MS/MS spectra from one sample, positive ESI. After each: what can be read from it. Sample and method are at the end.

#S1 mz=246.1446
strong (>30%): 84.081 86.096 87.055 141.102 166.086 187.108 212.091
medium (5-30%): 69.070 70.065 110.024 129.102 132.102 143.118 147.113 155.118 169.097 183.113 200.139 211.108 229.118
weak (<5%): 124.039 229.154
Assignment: Likely formula C10H19N3O4 ([M+H]+, ion C10H20N3O4+). Likely class: Carboxylic acids and derivatives. Estimated probability 0.98. Observed at 135 s.
Assigned peaks: 69.070: C5H9+ loss of C5H11N3O4 | 70.065: C4H8N+ loss of C6H12N2O4 | 84.081: C5H10N+ loss of C5H10N2O4 | 86.096: C5H12N+ loss of C5H8N2O4 | 87.055: C3H7N2O+ loss of C7H13NO3 | 110.024: C5H4NO2+ loss of C5H16N2O2 | 124.039: C6H6NO2+ loss of C4H14N2O2 | 129.102: C6H13N2O+ loss of C4H7NO3 | 132.102: C6H14NO2+ loss of C4H6N2O2 | 141.102: C7H13N2O+ loss of C3H7NO3 | 143.118: C7H15N2O+ loss of C3H5NO3 | 147.113: C6H15N2O2+ loss of C4H5NO2 | 155.118: C8H15N2O+ loss of C2H5NO3 | 166.086: C9H12NO2+ loss of CH8N2O2 | 169.097: C8H13N2O2+ loss of C2H7NO2 | 183.113: C9H15N2O2+ loss of CH5NO2 | 187.108: C8H15N2O3+ loss of C2H5NO | 200.139: C9H18N3O2+ loss of CH2O2 | 211.108: C10H15N2O3+ loss of H2O + NH3 | 229.118: C10H17N2O4+ loss of NH3
Possible structures for C10H19N3O4 [M+H]+ (probability): Asparaginyl-Isoleucine, CCC(C)C(NC(=O)C(N)CC(N)=O)C(=O)O 0.18 | Asn-Leu, CC(C)CC(NC(=O)C(N)CC(N)=O)C(=O)O 0.04 | something else 0.78

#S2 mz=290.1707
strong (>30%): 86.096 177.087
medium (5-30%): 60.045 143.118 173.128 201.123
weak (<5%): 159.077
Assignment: Level 3: related to the [M+H]+ ion of Leu-Glu, CC(C)CC(N)C(=O)NC(CCC(=O)O)C(=O)O, with +CH3N (+29.0265 Da). So [M+H]+ of C12H23N3O5. Treat the relationship as a lead only. Observed at 136 s.
Assigned peaks: 60.045: C2H6NO+ | 86.096: C5H12N+ | 143.118: C7H15N2O+ loss of C5H9NO4 | 159.077: C6H11N2O3+ loss of C6H13NO2 | 177.087: C6H13N2O4+ loss of C6H11NO

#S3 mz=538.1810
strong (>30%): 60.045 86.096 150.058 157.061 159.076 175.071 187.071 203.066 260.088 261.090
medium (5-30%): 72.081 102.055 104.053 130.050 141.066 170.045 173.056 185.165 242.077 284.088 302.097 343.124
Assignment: Likely formula C19H31N5O11S ([M+H]+, ion C19H32N5O11S+). Estimated probability 0.99. Observed at 136 s.
Assigned peaks: 60.045: C2H6NO+ | 72.081: C4H10N+ | 86.096: C5H12N+ | 102.055: C4H8NO2+ | 104.053: C4H10NS+ | 130.050: C5H8NO3+ | 141.066: C6H9N2O2+ | 150.058: C5H12NO2S+ | 157.061: C6H9N2O3+ | 159.076: C6H11N2O3+ | 170.045: C7H8NO4+ | 173.056: C6H9N2O4+ | 175.071: C6H11N2O4+ | 185.165: C10H21N2O+ | 187.071: C7H11N2O4+ | 203.066: C7H11N2O5+ | 242.077: C9H12N3O5+ | 260.088: C9H14N3O6+ | 284.088: C11H14N3O6+ | 302.097: C11H16N3O7+
Possible structures for C19H31N5O11S [M+H]+ (probability): CSCCC(NC(=O)C(CCC(=O)O)NC(=O)CNC(=O)C(CC(=O)O)NC(=O)C(N)CO)C(=O)O (in silico) 0.19 | something else 0.81

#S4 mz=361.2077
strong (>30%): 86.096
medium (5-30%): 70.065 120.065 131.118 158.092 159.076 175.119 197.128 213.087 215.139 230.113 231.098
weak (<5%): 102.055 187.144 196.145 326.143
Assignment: Likely formula C15H28N4O6 ([M+H]+, ion C15H29N4O6+). Estimated probability 0.99. Observed at 136 s.
Assigned peaks: 70.065: C4H8N+ | 86.096: C5H12N+ | 102.055: C4H8NO2+ | 120.065: C4H10NO3+ | 131.118: C6H15N2O+ | 158.092: C6H12N3O2+ | 159.076: C6H11N2O3+ | 175.119: C6H15N4O2+ loss of C9H14O4 | 187.144: C9H19N2O2+ loss of C6H10N2O4 | 196.145: C10H18N3O+ loss of C5H11NO5 | 197.128: C10H17N2O2+ loss of C5H12N2O4 | 213.087: C9H13N2O4+ loss of C6H16N2O2 | 215.139: C10H19N2O3+ loss of C5H10N2O3 | 230.113: C9H16N3O4+ loss of C6H13NO2 | 231.098: C9H15N2O5+ loss of C6H14N2O

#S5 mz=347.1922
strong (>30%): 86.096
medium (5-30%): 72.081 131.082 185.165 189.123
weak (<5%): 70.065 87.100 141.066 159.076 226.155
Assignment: Likely formula C14H26N4O6 ([M+H]+, ion C14H27N4O6+). Estimated probability 0.99. Observed at 138 s.
Assigned peaks: 70.065: C4H8N+ | 72.081: C4H10N+ | 86.096: C5H12N+ | 131.082: C5H11N2O2+ | 141.066: C6H9N2O2+ | 159.076: C6H11N2O3+ loss of C8H16N2O3 | 185.165: C10H21N2O+ loss of C4H6N2O5 | 189.123: C8H17N2O3+ loss of C6H10N2O3 | 226.155: C11H20N3O2+ loss of C3H7NO4

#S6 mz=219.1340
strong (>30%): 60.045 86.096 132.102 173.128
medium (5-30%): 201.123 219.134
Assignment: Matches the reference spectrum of Serylleucine. Formula C9H18N2O4, ion [M+H]+, structure CC(C)CC(NC(=O)C(N)CO)C(=O)O. No standard was run, so an isomer is possible. Observed at 138 s.
Assigned peaks: 60.045: C2H6NO+ loss of C7H13NO3 | 86.096: C5H12N+ loss of C4H7NO4 | 132.102: C6H14NO2+ loss of C3H5NO2 | 173.128: C8H17N2O2+ loss of CH2O2 | 201.123: C9H17N2O3+ loss of H2O | 219.134: C9H19N2O4+ precursor

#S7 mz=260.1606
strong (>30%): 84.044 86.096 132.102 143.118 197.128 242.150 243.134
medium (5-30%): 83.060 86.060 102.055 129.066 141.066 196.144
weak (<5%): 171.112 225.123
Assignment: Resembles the [M+H]+ spectrum of gamma-Glutamylleucine (CC(C)CC(NC(=O)CCC(N)C(=O)O)C(=O)O, m/z 261.1445); the precursor differs by +HN -O. Likely C11H21N3O4, observed as [M+H]+. Likely change: O replaced by NH (such as acid to amide). Treat the relationship as a lead only. Observed at 142 s.
Assigned peaks: 83.060: C4H7N2+ loss of C7H15NO4 | 84.044: C4H6NO+ loss of C7H16N2O3 | 86.060: C4H8NO+ loss of C7H14N2O3 | 86.096: C5H12N+ loss of C6H10N2O4 | 102.055: C4H8NO2+ loss of C7H14N2O2 | 129.066: C5H9N2O2+ loss of C6H13NO2 | 132.102: C6H14NO2+ loss of C5H8N2O2 | 141.066: C6H9N2O2+ loss of C5H13NO2 | 197.128: C10H17N2O2+ loss of CH5NO2 | 242.150: C11H20N3O3+ loss of H2O | 243.134: C11H19N2O4+ loss of NH3

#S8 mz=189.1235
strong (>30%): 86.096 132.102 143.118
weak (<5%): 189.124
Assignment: Likely formula C8H16N2O3 ([M+H]+, ion C8H17N2O3+). Estimated probability 0.98. Observed at 142 s.
Assigned peaks: 86.096: C5H12N+ loss of C3H5NO3 | 132.102: C6H14NO2+ loss of C2H3NO | 143.118: C7H15N2O+ loss of CH2O2 | 189.124: C8H17N2O3+ precursor
Possible structures for C8H16N2O3 [M+H]+ (probability): Gly-Ile, CCC(C)C(NC(=O)CN)C(=O)O 0.16 | Gly-Leu, CC(C)CC(NC(=O)CN)C(=O)O 0.12 | something else 0.72

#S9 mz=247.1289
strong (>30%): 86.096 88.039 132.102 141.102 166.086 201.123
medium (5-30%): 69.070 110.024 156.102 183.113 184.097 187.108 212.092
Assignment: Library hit: aspartylleucine; C10H18N2O5; [M+H]+; CC(C)CC(NC(=O)C(N)CC(=O)O)C(=O)O. Isomers are not excluded. Observed at 147 s.
Assigned peaks: 69.070: C5H9+ loss of C5H10N2O5 | 86.096: C5H12N+ loss of C5H7NO5 | 88.039: C3H6NO2+ loss of C7H13NO3 | 110.024: C5H4NO2+ loss of C5H15NO3 | 132.102: C6H14NO2+ loss of C4H5NO3 | 141.102: C7H13N2O+ loss of C3H6O4 | 156.102: C8H14NO2+ loss of C2H5NO3 | 166.086: C9H12NO2+ loss of CH7NO3 | 183.113: C9H15N2O2+ loss of CH2O2 + H2O | 184.097: C9H14NO3+ loss of CH5NO2 | 187.108: C8H15N2O3+ loss of C2H4O2 | 201.123: C9H17N2O3+ loss of CH2O2 | 212.092: C10H14NO4+ loss of H2O + NH3

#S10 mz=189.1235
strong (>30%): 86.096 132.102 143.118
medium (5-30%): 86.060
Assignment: Likely formula C8H16N2O3 ([M+H]+, ion C8H17N2O3+). Estimated probability 0.98. Observed at 148 s.
Assigned peaks: 86.060: C4H8NO+ loss of C4H9NO2 | 86.096: C5H12N+ loss of C3H5NO3 | 132.102: C6H14NO2+ loss of C2H3NO | 143.118: C7H15N2O+ loss of CH2O2
Possible structures for C8H16N2O3 [M+H]+ (probability): Gly-Ile, CCC(C)C(NC(=O)CN)C(=O)O 0.16 | Gly-Leu, CC(C)CC(NC(=O)CN)C(=O)O 0.12 | something else 0.72

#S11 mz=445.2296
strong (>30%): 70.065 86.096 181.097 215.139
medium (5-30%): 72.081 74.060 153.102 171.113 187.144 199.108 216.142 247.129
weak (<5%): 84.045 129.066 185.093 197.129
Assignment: Likely formula C19H32N4O8 ([M+H]+, ion C19H33N4O8+). Estimated probability 0.96. Observed at 148 s.
Assigned peaks: 70.065: C4H8N+ | 72.081: C4H10N+ | 74.060: C3H8NO+ | 84.045: C4H6NO+ | 86.096: C5H12N+ | 129.066: C5H9N2O2+ | 153.102: C8H13N2O+ | 171.113: C8H15N2O2+ | 181.097: C9H13N2O2+ | 185.093: C8H13N2O3+ | 187.144: C9H19N2O2+ | 197.129: C10H17N2O2+ | 199.108: C9H15N2O3+ | 215.139: C10H19N2O3+ | 247.129: C10H19N2O5+ loss of C9H14N2O3

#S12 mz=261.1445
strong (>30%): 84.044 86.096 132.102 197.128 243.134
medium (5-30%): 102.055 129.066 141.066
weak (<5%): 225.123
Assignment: Likely formula C11H20N2O5 ([M+H]+, ion C11H21N2O5+). Likely class: Carboxylic acids and derivatives. Estimated probability 0.99. Observed at 148 s.
Assigned peaks: 84.044: C4H6NO+ loss of C7H15NO4 | 86.096: C5H12N+ loss of C6H9NO5 | 102.055: C4H8NO2+ loss of C7H13NO3 | 129.066: C5H9N2O2+ loss of C6H12O3 | 132.102: C6H14NO2+ loss of C5H7NO3 | 141.066: C6H9N2O2+ loss of C5H12O3 | 197.128: C10H17N2O2+ loss of CH2O2 + H2O | 225.123: C11H17N2O3+ loss of 2 H2O | 243.134: C11H19N2O4+ loss of H2O
Possible structures for C11H20N2O5 [M+H]+ (probability): Glu-Leu, CC(C)CC(NC(=O)C(N)CCC(=O)O)C(=O)O 0.50 | glutamylisoleucine, CCC(C)C(NC(=O)C(N)CCC(=O)O)C(=O)O 0.04 | something else 0.46

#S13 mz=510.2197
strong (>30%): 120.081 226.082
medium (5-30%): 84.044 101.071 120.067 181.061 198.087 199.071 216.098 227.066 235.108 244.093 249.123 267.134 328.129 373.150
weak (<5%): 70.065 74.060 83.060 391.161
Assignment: Likely formula C22H31N5O9 ([M+H]+, ion C22H32N5O9+). Estimated probability 0.99. Observed at 152 s.
Assigned peaks: 70.065: C4H8N+ | 74.060: C3H8NO+ | 83.060: C4H7N2+ | 84.044: C4H6NO+ | 101.071: C4H9N2O+ | 120.081: C8H10N+ | 181.061: C8H9N2O3+ | 198.087: C8H12N3O3+ | 199.071: C8H11N2O4+ | 216.098: C8H14N3O4+ | 226.082: C9H12N3O4+ | 227.066: C9H11N2O5+ | 235.108: C12H15N2O3+ | 244.093: C9H14N3O5+ | 249.123: C13H17N2O3+ | 267.134: C13H19N2O4+ | 328.129: C17H18N3O4+ loss of C5H14N2O5 | 391.161: C18H23N4O6+ loss of C4H9NO3
Possible structures for C22H31N5O9 [M+H]+ (probability): CC(O)C(NC(=O)C(Cc1ccccc1)NC(=O)C(CC(=O)O)NC(=O)C(N)CCC(N)=O)C(=O)O (in silico) 0.19 | something else 0.81

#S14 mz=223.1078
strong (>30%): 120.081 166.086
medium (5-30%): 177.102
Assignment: Putatively Glycyl-L-phenylalanine (C11H14N2O3, [M+H]+): NCC(=O)NC(Cc1ccccc1)C(=O)O. Observed at 154 s.
Assigned peaks: 120.081: C8H10N+ phenylalanine immonium | 166.086: C9H12NO2+ from *NC(Cc1ccccc1)C(=O)O | 177.102: C10H13N2O+ loss of CH2O2

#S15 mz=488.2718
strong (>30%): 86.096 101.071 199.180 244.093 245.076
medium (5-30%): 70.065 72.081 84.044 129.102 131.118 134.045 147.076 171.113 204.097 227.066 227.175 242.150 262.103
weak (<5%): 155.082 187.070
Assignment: Composition C21H38N5O8+; not identified further. Estimated probability 0.99. Observed at 154 s.
Assigned peaks: 70.065: C4H8N+ | 72.081: C4H10N+ | 84.044: C4H6NO+ | 86.096: C5H12N+ | 101.071: C4H9N2O+ | 129.102: C6H13N2O+ | 131.118: C6H15N2O+ | 134.045: C4H8NO4+ | 147.076: C5H11N2O3+ | 155.082: C7H11N2O2+ | 171.113: C8H15N2O2+ | 199.180: C11H23N2O+ | 204.097: C7H14N3O4+ | 227.066: C9H11N2O5+ | 227.175: C12H23N2O2+ | 242.150: C11H20N3O3+ | 244.093: C9H14N3O5+ | 245.076: C9H13N2O6+ | 262.103: C9H16N3O6+

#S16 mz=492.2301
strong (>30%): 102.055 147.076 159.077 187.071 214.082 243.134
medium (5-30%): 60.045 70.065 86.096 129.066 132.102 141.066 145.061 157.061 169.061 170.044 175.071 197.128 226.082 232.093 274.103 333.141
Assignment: Likely formula C19H33N5O10 ([M+H]+, ion C19H34N5O10+). Estimated probability 0.98. Observed at 155 s.
Assigned peaks: 60.045: C2H6NO+ | 70.065: C4H8N+ | 86.096: C5H12N+ | 102.055: C4H8NO2+ | 129.066: C5H9N2O2+ | 132.102: C6H14NO2+ | 141.066: C6H9N2O2+ | 145.061: C5H9N2O3+ | 147.076: C5H11N2O3+ | 157.061: C6H9N2O3+ | 159.077: C6H11N2O3+ | 169.061: C7H9N2O3+ | 170.044: C7H8NO4+ | 175.071: C6H11N2O4+ | 187.071: C7H11N2O4+ | 197.128: C10H17N2O2+ | 214.082: C8H12N3O4+ | 226.082: C9H12N3O4+ | 232.093: C8H14N3O5+ | 243.134: C11H19N2O4+ | 274.103: C10H16N3O6+ | 333.141: C12H21N4O7+ loss of C7H13NO3
Possible structures for C19H33N5O10 [M+H]+ (probability): CC(C)CC(NC(=O)C(CCC(=O)O)NC(=O)CNC(=O)C(CO)NC(=O)C(N)CO)C(=O)O (in silico) 0.12 | something else 0.88

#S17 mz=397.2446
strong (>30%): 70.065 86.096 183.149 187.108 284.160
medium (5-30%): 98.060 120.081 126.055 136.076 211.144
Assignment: Likely formula C19H32N4O5 ([M+H]+, ion C19H33N4O5+). Estimated probability 1.00. Observed at 156 s.
Assigned peaks: 70.065: C4H8N+ | 86.096: C5H12N+ | 98.060: C5H8NO+ | 120.081: C8H10N+ | 126.055: C6H8NO2+ | 136.076: C8H10NO+ | 183.149: C10H19N2O+ | 187.108: C8H15N2O3+ | 211.144: C11H19N2O2+ loss of C8H14N2O3 | 284.160: C13H22N3O4+ loss of C6H11NO
Possible structures for C19H32N4O5 [M+H]+ (probability): CC(C)CC(N)C(=O)N1CCCC1C(=O)N1CCCC1C(=O)NC(C)C(=O)O (in silico) 0.07 | CCC(C)C(N)C(=O)N1CCCC1C(=O)N1CCCC1C(=O)NC(C)C(=O)O (in silico) 0.07 | something else 0.86

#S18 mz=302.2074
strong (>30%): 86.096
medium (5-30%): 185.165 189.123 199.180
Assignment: Likely formula C14H27N3O4 ([M+H]+, ion C14H28N3O4+). Estimated probability 0.97. Observed at 156 s.
Assigned peaks: 86.096: C5H12N+ | 185.165: C10H21N2O+ loss of C4H7NO3 | 189.123: C8H17N2O3+ loss of C6H11NO | 199.180: C11H23N2O+ loss of C3H5NO3

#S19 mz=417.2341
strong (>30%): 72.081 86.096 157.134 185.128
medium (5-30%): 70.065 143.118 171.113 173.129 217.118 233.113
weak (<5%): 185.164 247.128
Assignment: Likely formula C18H32N4O7 ([M+H]+, ion C18H33N4O7+). Estimated probability 1.00. Observed at 158 s.
Assigned peaks: 70.065: C4H8N+ | 72.081: C4H10N+ | 86.096: C5H12N+ | 143.118: C7H15N2O+ | 157.134: C8H17N2O+ | 171.113: C8H15N2O2+ | 173.129: C8H17N2O2+ | 185.128: C9H17N2O2+ | 185.164: C10H21N2O+ | 217.118: C9H17N2O4+ | 233.113: C9H17N2O5+ loss of C9H16N2O2 | 247.128: C10H19N2O5+ loss of C8H14N2O2
Possible structures for C18H32N4O7 [M+H]+ (probability): CC(C)CC(NC(=O)C(C)N)C(=O)NC(C(=O)NC(CC(=O)O)C(=O)O)C(C)C (in silico) 0.07 | CCC(C)C(NC(=O)C(C)N)C(=O)NC(C(=O)NC(CC(=O)O)C(=O)O)C(C)C (in silico) 0.03 | something else 0.90

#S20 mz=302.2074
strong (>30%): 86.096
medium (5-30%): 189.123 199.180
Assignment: Likely formula C14H27N3O4 ([M+H]+, ion C14H28N3O4+). Estimated probability 0.95. Observed at 162 s.
Assigned peaks: 86.096: C5H12N+ | 189.123: C8H17N2O3+ loss of C6H11NO | 199.180: C11H23N2O+ loss of C3H5NO3

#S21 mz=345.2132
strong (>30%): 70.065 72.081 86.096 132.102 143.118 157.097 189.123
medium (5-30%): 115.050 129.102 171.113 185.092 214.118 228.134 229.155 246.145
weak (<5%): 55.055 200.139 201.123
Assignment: Likely formula C15H28N4O5 ([M+H]+, ion C15H29N4O5+). Estimated probability 1.00. Observed at 166 s.
Assigned peaks: 55.055: C4H7+ | 70.065: C4H8N+ | 72.081: C4H10N+ | 86.096: C5H12N+ | 115.050: C4H7N2O2+ | 129.102: C6H13N2O+ | 132.102: C6H14NO2+ | 143.118: C7H15N2O+ | 157.097: C7H13N2O2+ loss of C8H16N2O3 | 171.113: C8H15N2O2+ loss of C7H14N2O3 | 185.092: C8H13N2O3+ loss of C7H16N2O2 | 189.123: C8H17N2O3+ loss of C7H12N2O2 | 200.139: C9H18N3O2+ loss of C6H11NO3 | 201.123: C9H17N2O3+ loss of C6H12N2O2 | 214.118: C9H16N3O3+ loss of C6H13NO2 | 228.134: C10H18N3O3+ loss of C5H11NO2 | 229.155: C11H21N2O3+ loss of C4H8N2O2 | 246.145: C10H20N3O4+ loss of C5H9NO

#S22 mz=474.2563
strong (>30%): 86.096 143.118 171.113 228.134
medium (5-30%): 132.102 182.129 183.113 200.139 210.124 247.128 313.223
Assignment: Likely formula C20H35N5O8 ([M+H]+, ion C20H36N5O8+). Estimated probability 0.92. Observed at 168 s.
Assigned peaks: 86.096: C5H12N+ | 132.102: C6H14NO2+ | 143.118: C7H15N2O+ | 171.113: C8H15N2O2+ | 182.129: C9H16N3O+ | 183.113: C9H15N2O2+ | 200.139: C9H18N3O2+ | 210.124: C10H16N3O2+ | 228.134: C10H18N3O3+ | 247.128: C10H19N2O5+ | 313.223: C15H29N4O3+ loss of C5H7NO5

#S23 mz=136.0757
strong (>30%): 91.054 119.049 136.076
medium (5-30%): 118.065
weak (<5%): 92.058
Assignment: Composition C8H10NO+; not identified further. Estimated probability 1.00. Observed at 173 s.
Assigned peaks: 91.054: C7H7+ loss of CH3NO | 118.065: C8H8N+ loss of H2O | 119.049: C8H7O+ loss of NH3 | 136.076: C8H10NO+ precursor

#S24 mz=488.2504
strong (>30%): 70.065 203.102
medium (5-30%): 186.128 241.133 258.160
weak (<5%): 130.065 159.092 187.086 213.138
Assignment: Composition C24H34N5O6+; not identified further. Estimated probability 1.00. Observed at 174 s.
Assigned peaks: 70.065: C4H8N+ | 130.065: C9H8N+ | 159.092: C10H11N2+ | 186.128: C13H16N+ | 187.086: C11H11N2O+ | 203.102: C8H15N2O4+ | 213.138: C14H17N2+ | 241.133: C15H17N2O+ | 258.160: C15H20N3O+

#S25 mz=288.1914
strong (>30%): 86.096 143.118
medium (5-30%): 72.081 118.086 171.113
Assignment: Likely formula C13H25N3O4 ([M+H]+, ion C13H26N3O4+). Estimated probability 1.00. Observed at 176 s.
Assigned peaks: 72.081: C4H10N+ | 86.096: C5H12N+ | 118.086: C5H12NO2+ loss of C8H14N2O2 | 143.118: C7H15N2O+ loss of C6H11NO3 | 171.113: C8H15N2O2+ loss of C5H11NO2
Possible structures for C13H25N3O4 [M+H]+ (probability): Gly-Ile-Val, CCC(C)C(NC(=O)CN)C(=O)NC(C(=O)O)C(C)C 0.23 | Gly-Leu-Val, CC(C)CC(NC(=O)CN)C(=O)NC(C(=O)O)C(C)C 0.07 | something else 0.70

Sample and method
Species named by the depositors: Mammalia
Instrument: Q Exactive
Study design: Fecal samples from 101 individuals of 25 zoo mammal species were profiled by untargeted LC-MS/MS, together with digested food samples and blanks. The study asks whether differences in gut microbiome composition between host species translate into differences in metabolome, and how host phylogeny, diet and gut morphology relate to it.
Sample metadata: material: in vitro digested food; extract: 50% methanol; method: LC-MS/MS, Q Exactive, DDA
Data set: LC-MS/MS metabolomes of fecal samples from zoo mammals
